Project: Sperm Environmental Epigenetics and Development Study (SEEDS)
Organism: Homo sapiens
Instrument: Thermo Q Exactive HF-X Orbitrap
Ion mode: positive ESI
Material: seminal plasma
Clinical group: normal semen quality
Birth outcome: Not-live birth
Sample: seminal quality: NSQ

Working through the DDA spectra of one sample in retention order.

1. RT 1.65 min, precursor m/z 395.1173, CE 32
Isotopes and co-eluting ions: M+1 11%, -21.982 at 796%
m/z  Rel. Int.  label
395.1165  1.00  C14H20N4NaO8+ precursor
378.0904  0.10  C14H17N3NaO8+ (loss of NH3)
360.0875  0.01
350.0953  0.08  C13H17N3NaO7+ (loss of CH3NO)
267.0582  0.18
249.0486  0.14  C9H10N2NaO5+
241.8871  0.01
169.0583  0.15  C5H10N2NaO3+
152.0320  0.10  C5H7NNaO3+
151.0477  0.09  C5H8N2NaO2+
129.1016  0.02  C6H13N2O+
124.0363  0.01
123.0530  0.12  C4H8N2NaO+
110.0719  0.01  C5H8N3+
84.0815  0.01  C5H10N+
84.0442  0.01  C4H6NO+
72.9660  0.01
70.0641  0.01
Interpretation: C14H20N4NaO8+; most likely C14H20N4O8 as [M+Na]+. No structure assigned. Confidence 0.98.
Candidates for C14H20N4O8 [M+Na]+, with the chance of each: NC(=O)CCC(NC(=O)C(CC(=O)O)NC(=O)C1CCC(=O)N1)C(=O)O (in silico): 19%; not listed: 81%

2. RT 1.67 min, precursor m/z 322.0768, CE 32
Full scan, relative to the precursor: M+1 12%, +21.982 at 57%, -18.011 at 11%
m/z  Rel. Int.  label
304.0646  0.07
286.0566  0.17  C11H12NO8+ (loss of 2 H2O)
276.0714  0.35  C10H14NO8+ (loss of CH2O2)
268.0444  0.03
258.0607  0.73  C10H12NO7+ (loss of CH2O2 + H2O)
240.0501  0.63  C10H10NO6+ (loss of CH6O4)
222.0397  0.26  C10H8NO5+
215.9956  0.06
212.0553  1.00  C9H10NO5+
194.0450  0.77  C9H8NO4+
184.0605  0.08  C8H10NO4+
180.0299  0.05  C8H6NO4+
176.0343  0.09  C9H6NO3+
174.0394  0.22  C6H8NO5+
166.0498  0.19  C8H8NO3+
156.0292  0.16  C6H6NO4+
152.0345  0.06  C7H6NO3+
138.0186  0.08  C6H4NO3+
130.0499  0.36  C5H8NO3+
129.0181  0.06  C5H5O4+
102.0549  0.23  C4H8NO2+
85.0285  0.12  C4H5O2+
84.0444  0.69  C4H6NO+
56.0498  0.05  C3H6N+
Interpretation: C11H16NO10+; most likely C11H15NO10 as [M+H]+. No structure assigned. Likely class: Carboxylic acids and derivatives. Confidence 0.99.
Candidates for C11H15NO10 [M+H]+, with the chance of each: O=C(O)CCC(NC(=O)CC(O)(CC(=O)O)C(=O)O)C(=O)O: 37%; O=C(O)CCC(NC(=O)C(O)(CC(=O)O)CC(=O)O)C(=O)O: 11%; NC(CCC(=O)O)C(=O)OC(CC(=O)O)(CC(=O)O)C(=O)O: 6%; not listed: 46%

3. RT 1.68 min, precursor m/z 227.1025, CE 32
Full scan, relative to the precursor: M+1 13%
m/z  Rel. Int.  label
227.1031  0.34  C10H15N2O4+ precursor
213.9241  0.06
210.9892  0.29
209.0911  0.10
209.0165  0.04
201.9224  0.10
192.9808  0.15
183.9122  0.34
181.0981  0.19  C9H13N2O2+ (loss of CH2O2)
181.0614  0.08  C8H9N2O3+ (loss of C2H6O)
139.0499  0.03
136.9053  0.03
116.0707  1.00  C5H10NO2+
88.0396  0.03
84.0808  0.15  C5H10N+
84.0445  0.54  C4H6NO+
70.0652  0.23  C4H8N+
Interpretation: The ion is C10H15N2O4+. Likely class: Carboxylic acids and derivatives. Confidence 1.00.

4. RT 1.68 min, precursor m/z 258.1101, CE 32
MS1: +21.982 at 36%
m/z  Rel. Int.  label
258.1083  0.37  C8H21NO6P+ precursor
240.0501  0.07
222.0418  0.05
212.0557  0.58
194.0451  0.25
184.1329  0.04
184.0700  0.10
174.0393  0.05
166.0496  0.24
138.0182  0.05
124.9997  0.12  C2H6O4P+
104.1070  1.00  C5H14NO+
86.0962  0.07  C5H12N+
85.0281  0.09  C4H5O2+
84.0445  0.17  C4H6NO+
56.0498  0.11  C3H6N+
Interpretation: The ion is C8H21NO6P+. Likely class: Glycerophospholipids. Confidence 0.97.

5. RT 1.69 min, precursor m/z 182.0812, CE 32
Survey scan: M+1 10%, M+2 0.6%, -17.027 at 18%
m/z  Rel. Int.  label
182.0810  0.06  C9H12NO3+ precursor
165.0547  0.53  C9H9O3+ (loss of NH3)
147.0441  0.17  C9H7O2+ (loss of H2O + NH3)
136.0759  1.00  C8H10NO+ (loss of CH2O2)
123.0442  0.32  C7H7O2+ (loss of C2H5NO)
119.0493  0.19  C8H7O+ (loss of CH5NO2)
91.0545  0.04  C7H7+ (loss of C2H5NO3)
Interpretation: [M+H]+, C9H11NO3, c1cc(CC(N)C(=O)O)ccc1O, Tyrosine [level 2]. (Carboxylic acids and derivatives)

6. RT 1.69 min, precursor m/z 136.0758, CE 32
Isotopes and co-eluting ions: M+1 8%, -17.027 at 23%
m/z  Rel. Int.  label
136.0759  1.00  C8H10NO+ precursor
119.0493  0.66  C8H7O+ (loss of NH3)
118.0658  0.06  C8H8N+ (loss of H2O)
91.0543  0.94  C7H7+ (loss of CH3NO)
Interpretation: The ion is C8H10NO+. Possibly formed in the source. Confidence 1.00.

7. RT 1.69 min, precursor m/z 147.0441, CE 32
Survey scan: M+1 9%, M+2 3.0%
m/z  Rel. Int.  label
147.0440  0.48  C9H7O2+ precursor
130.0496  0.05
119.0492  1.00  C8H7O+ (loss of CO)
103.0548  0.06  C8H7+ (loss of CO2)
91.0543  0.16  C7H7+ (loss of C2O2)
84.0806  0.05
84.0443  0.03
74.9524  0.04
Interpretation: The ion is C9H7O2+. Possibly formed in the source. Confidence 1.00.

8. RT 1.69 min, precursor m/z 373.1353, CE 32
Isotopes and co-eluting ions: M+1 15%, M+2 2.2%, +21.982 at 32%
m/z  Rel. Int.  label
355.1253  0.07  C14H19N4O7+ (loss of H2O)
338.0973  0.08  C14H16N3O7+ (loss of H2O + NH3)
310.1031  0.13  C13H16N3O6+ (loss of CH5NO2)
264.0973  0.05  C12H14N3O4+
262.1023  0.08
244.0928  0.08  C9H14N3O5+
227.0661  0.30  C9H11N2O5+
226.0818  0.06  C9H12N3O4+
209.0557  0.09  C9H9N2O4+
199.0717  0.13  C8H11N2O4+
185.0555  0.05  C7H9N2O4+
181.0608  0.28  C8H9N2O3+
155.0820  0.03
147.0766  1.00  C5H11N2O3+
139.0500  0.06  C6H7N2O2+
136.0388  0.06  C7H6NO2+
130.0500  0.81  C5H8NO3+
102.0550  0.28  C4H8NO2+
101.0709  0.19  C4H9N2O+
88.0394  0.09  C3H6NO2+
84.0445  0.47  C4H6NO+
Interpretation: C14H21N4O8+; most likely C14H20N4O8 as [M+H]+. No structure assigned. Confidence 0.87.
Candidates, with the chance of each: NC(=O)CCC(NC(=O)C(CC(=O)O)NC(=O)C1CCC(=O)N1)C(=O)O as [M+H]+ (in silico): 8%; Glu-Asp-Gln, NC(=O)CCC(NC(=O)C(CC(=O)O)NC(=O)C(N)CCC(=O)O)C(=O)O as [M+H-H2O]+: 6%; not listed: 86%

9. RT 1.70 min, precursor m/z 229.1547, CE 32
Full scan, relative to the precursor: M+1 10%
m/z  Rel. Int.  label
229.1548  1.00  C11H21N2O3+ precursor
210.9918  0.01
192.9800  0.01
170.0822  0.01  C8H12NO3+ (loss of C3H9N)
142.0864  0.13  C7H12NO2+ (loss of C4H9NO)
124.0759  0.02  C7H10NO+
116.0704  0.01  C5H10NO2+
114.0556  0.01  C5H8NO2+
70.0653  0.05  C4H8N+
60.0811  0.02  C3H10N+
58.0654  0.01  C3H8N+
Interpretation: The ion is C11H21N2O3+. Confidence 0.99.

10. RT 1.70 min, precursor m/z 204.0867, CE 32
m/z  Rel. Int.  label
204.0867  0.05  C8H14NO5+ precursor
186.0766  0.16  C8H12NO4+ (loss of H2O)
168.0656  0.16  C8H10NO3+ (loss of 2 H2O)
162.0771  0.05  C6H12NO4+ (loss of C2H2O)
145.0494  0.08  C6H9O4+ (loss of C2H5NO)
144.0657  0.42  C6H10NO3+ (loss of C2H4O2)
138.0551  1.00  C7H8NO2+ (loss of CH6O3)
130.1422  0.39
129.1389  0.21
127.0388  0.03
126.0552  0.90  C6H8NO2+ (loss of C2H6O3)
113.1158  0.24
112.1123  0.18
109.0286  0.04
98.0604  0.10  C5H8NO+
97.0284  0.05  C5H5O2+
96.0445  0.10  C5H6NO+
85.0285  0.40  C4H5O2+
84.0806  0.06  C5H10N+
84.0445  0.32  C4H6NO+
60.0810  0.05  C3H10N+
60.0449  0.06  C2H6NO+
Interpretation: The ion is C8H14NO5+. Likely class: Organooxygen compounds. Confidence 1.00.

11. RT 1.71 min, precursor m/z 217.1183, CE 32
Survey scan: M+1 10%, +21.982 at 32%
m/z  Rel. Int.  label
217.1183  0.30  C9H17N2O4+ precursor
199.1080  0.08  C9H15N2O3+ (loss of H2O)
116.0707  1.00  C5H10NO2+ (*N1CCCC1C(=O)O)
74.0601  0.27  C3H8NO+
70.0653  0.07  C4H8N+ pyrrolinium (proline/pyrrolidine immonium)
Interpretation: C9H16N2O4, seen as [M+H]+. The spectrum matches H-thr-pro-oh, CC(O)C(N)C(=O)N1CCCC1C(=O)O (MSI level 2). Class: Organic acids and derivatives / Carboxylic acids and derivatives.

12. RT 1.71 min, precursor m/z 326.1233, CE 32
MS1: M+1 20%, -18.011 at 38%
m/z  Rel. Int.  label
326.1231  1.00  C15H20NO7+ precursor
308.1127  0.38  C15H18NO6+ (loss of H2O)
280.1182  0.71  C14H18NO5+ (loss of CH2O2)
262.1075  0.18  C14H16NO4+ (loss of CH2O2 + H2O)
260.0909  0.08  C14H14NO4+ (loss of CH6O3)
248.0937  0.06
236.0920  0.18  C12H14NO4+ (loss of C3H6O3)
232.0982  0.03
224.0921  0.10  C11H14NO4+
208.0967  0.10  C11H14NO3+
202.0818  0.04
190.0862  0.09  C11H12NO2+
182.0810  0.12  C9H12NO3+
178.0873  0.07  C10H12NO2+
174.0912  0.04  C11H12NO+
172.0758  0.04  C11H10NO+
165.0548  0.58  C9H9O3+
162.0727  0.07
160.0749  0.05  C10H10NO+
156.0664  0.03  C7H10NO3+
148.0757  0.04  C9H10NO+
147.0441  0.22  C9H7O2+
144.0651  0.07  C6H10NO3+
136.0759  0.31  C8H10NO+
135.0677  0.09  C8H9NO+•
130.0499  0.05  C5H8NO3+
127.0391  0.09  C6H7O3+
123.0441  0.42  C7H7O2+
121.0644  0.07  C8H9O+
119.0494  0.19  C8H7O+
107.0490  0.23  C7H7O+
99.0447  0.04  C5H7O2+
97.0286  0.05  C5H5O2+
95.0490  0.03  C6H7O+
85.0284  0.06  C4H5O2+
84.0444  0.05  C4H6NO+
Interpretation: The ion is C15H20NO7+. Likely class: Carboxylic acids and derivatives. Confidence 1.00.

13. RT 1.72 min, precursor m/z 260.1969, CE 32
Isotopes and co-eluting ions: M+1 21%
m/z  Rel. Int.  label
243.1725  0.20
147.1132  0.15  C6H15N2O2+
147.0770  0.64  C5H11N2O3+
130.0872  0.06  C6H12NO2+
130.0502  0.28  C5H8NO3+
129.1024  0.26  C6H13N2O+
101.1075  0.06  C5H13N2+
86.0964  0.30  C5H12N+
84.0808  1.00  C5H10N+
84.0447  0.07  C4H6NO+
Interpretation: Level 2: Lysyl-Isoleucine | C12H25N3O3 | [M+H]+ | CCC(C)C(NC(=O)C(N)CCCCN)C(=O)O Isomers are not excluded. (Carboxylic acids and derivatives)

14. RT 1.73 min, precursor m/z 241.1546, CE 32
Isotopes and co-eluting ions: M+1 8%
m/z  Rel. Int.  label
241.1546  1.00  C12H21N2O3+ precursor
202.9746  0.01
196.0966  0.02  C10H14NO3+ (loss of C2H7N)
184.9649  0.01
144.1026  0.01  C7H14NO2+ (loss of C5H7NO)
128.1073  0.02  C7H14NO+
110.9756  0.01
84.0808  0.01  C5H10N+
58.0654  0.01  C3H8N+
Interpretation: The ion is C12H21N2O3+. Likely class: Carboxylic acids and derivatives. Confidence 1.00.
Candidates, with the chance of each: N,N-dimethyl-prolyl-proline, C[N+]1(C)CCCC1C(=O)N1CCCC1C(=O)O as [M]+: 30%; CN(C)CCC=CC(=O)N1CCCC1C(=O)O as [M+H]+ (in silico): 3%; not listed: 67%

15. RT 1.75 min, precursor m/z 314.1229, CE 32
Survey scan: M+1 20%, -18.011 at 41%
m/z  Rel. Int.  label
314.1231  0.45  C14H20NO7+ precursor
300.0635  0.13
296.1121  1.00  C14H18NO6+ (loss of H2O)
278.1026  0.78  C14H16NO5+ (loss of 2 H2O)
268.1183  0.15  C13H18NO5+ (loss of CH2O2)
260.0938  0.22
250.1059  0.40
250.0506  0.06
248.0915  0.32  C13H14NO4+ (loss of CH6O3)
236.0921  0.58  C12H14NO4+ (loss of C2H6O3)
232.0959  0.58
219.0177  0.06
215.0259  0.06
214.0869  0.18  C13H12NO2+
194.0807  0.07  C10H12NO3+
190.0875  0.23
182.0819  0.12  C9H12NO3+
174.0920  0.11  C11H12NO+
172.0766  0.27  C11H10NO+
165.0545  0.72  C9H9O3+
154.0504  0.26  C7H8NO3+
148.0761  0.15  C9H10NO+
147.0451  0.20  C9H7O2+
136.0760  0.19  C8H10NO+
135.0685  0.20  C8H9NO+•
132.1027  0.07  C6H14NO2+
130.0508  0.23  C5H8NO3+
123.0441  0.32  C7H7O2+
119.0498  0.16  C8H7O+
114.0550  0.07  C5H8NO2+
110.0722  0.06
108.0450  0.09  C6H6NO+
107.0494  0.42  C7H7O+
86.0966  0.08  C5H12N+
84.0446  0.11  C4H6NO+
72.0448  0.06  C3H6NO+
Interpretation: C14H20NO7+; most likely C14H19NO7 as [M+H]+. No structure assigned. Likely class: Carboxylic acids and derivatives. Confidence 0.99.

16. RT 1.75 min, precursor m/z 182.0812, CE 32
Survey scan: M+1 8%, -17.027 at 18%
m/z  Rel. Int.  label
165.0546  0.51  C9H9O3+ (loss of NH3)
154.0724  0.71
147.0442  0.17  C9H7O2+ (loss of H2O + NH3)
136.0758  1.00  C8H10NO+ (loss of CH2O2)
123.0442  0.36  C7H7O2+ (loss of C2H5NO)
119.0492  0.20  C8H7O+ (loss of CH5NO2)
91.0546  0.05  C7H7+ (loss of C2H5NO3)
Interpretation: Putatively Tyrosine (C9H11NO3, [M+H]+): NC(Cc1ccc(O)cc1)C(=O)O. Compound class: Organic acids and derivatives > Carboxylic acids and derivatives.

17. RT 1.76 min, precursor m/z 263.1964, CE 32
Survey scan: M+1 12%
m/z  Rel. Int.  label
187.0025  0.04
168.9917  0.07
150.9813  0.06
132.1020  1.00  C6H14NO2+
86.0965  0.82  C5H12N+
85.0283  0.03
Interpretation: The ion is C12H27N2O4+. Likely class: Carboxylic acids and derivatives. Confidence 1.00.

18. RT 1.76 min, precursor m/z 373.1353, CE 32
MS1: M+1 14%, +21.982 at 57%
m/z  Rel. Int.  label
355.1273  0.06
338.0987  0.10  C14H16N3O7+ (loss of H2O + NH3)
310.1027  0.14  C13H16N3O6+ (loss of CH5NO2)
264.0985  0.05  C12H14N3O4+
262.1038  0.08  C9H16N3O6+
244.0924  0.08  C9H14N3O5+
227.0664  0.26  C9H11N2O5+
226.0822  0.04  C9H12N3O4+
209.0556  0.07  C9H9N2O4+
199.0712  0.13  C8H11N2O4+
185.0563  0.04  C7H9N2O4+
181.0610  0.23  C8H9N2O3+
155.0817  0.04
147.0765  1.00  C5H11N2O3+
139.0499  0.06  C6H7N2O2+
136.0397  0.06  C7H6NO2+
130.0500  0.75  C5H8NO3+
129.0662  0.04
102.0550  0.25  C4H8NO2+
101.0710  0.20  C4H9N2O+
88.0394  0.08  C3H6NO2+
84.0444  0.46  C4H6NO+
Interpretation: The ion is C14H21N4O8+. Confidence 1.00.
